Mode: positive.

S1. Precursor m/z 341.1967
107.0492 13 C7H7O+
119.0698 13 C5H11O3+
149.0605 34 C9H9O2+
163.1122 64 C11H15O+
164.1128 13
267.1234 100 C14H19O5+
268.1312 26 C14H20O5+•
285.1334 70 C14H21O6+
286.1367 13
323.1918 25
Annotation: Likely formula C18H28O6 ([M+H]+, ion C18H29O6+). Eluted at 3.2 min.
Ranked candidates for C18H28O6 [M+H]+: CC(C)(C)c1cc(CCC(=O)OCC(CO)(CO)CO)ccc1O (in silico) 0.21 | something else 0.79

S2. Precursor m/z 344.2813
85.0278 34 C4H5O2+
86.0297 2
109.1041 2
135.0827 4
145.1061 3
183.1746 2 C12H23O+
213.0937 2
285.2059 8 C16H29O4+
325.2579 2
344.2803 100 C19H38NO4+ (precursor)
Annotation: Composition C19H38NO4+; not identified further. Eluted at 3.1 min.

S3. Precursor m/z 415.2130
119.0853 100 C9H11+
120.0889 9
135.0807 10 C9H11O+
149.0616 9
163.1139 7
165.0580 7
219.1756 8 C15H23O+
267.1234 17 C14H19O5+
285.1364 10
415.2112 13 C24H31O6+ (precursor)
Annotation: Composition C24H31O6+; not identified further. Eluted at 3.2 min.
Ranked candidates for C24H30O6 [M+H]+: Austinoneol, C=C1C2(C)CC3=C(C)C4(C=CC(=O)OC4(C)C)CCC3(C)C1(C(=O)OC)C(=O)C2O 0.14 | Dimethyldibenzylidene sorbitol, Cc1ccc(C2OC3COC(c4ccc(C)c(C)c4)OC3C(C(O)CO)O2)cc1C 0.03 | something else 0.83

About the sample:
Organism or sample type: Mus musculus
Instrument: Bruker impact HD (Q-TOF)
Preparation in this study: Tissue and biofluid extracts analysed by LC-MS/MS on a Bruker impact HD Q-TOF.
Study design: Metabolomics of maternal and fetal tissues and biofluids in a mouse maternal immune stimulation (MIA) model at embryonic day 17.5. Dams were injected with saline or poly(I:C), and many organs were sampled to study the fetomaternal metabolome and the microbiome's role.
Time: embryonic day 17.5
Material: maternal brain
Treatment: saline (vehicle control)
Dataset: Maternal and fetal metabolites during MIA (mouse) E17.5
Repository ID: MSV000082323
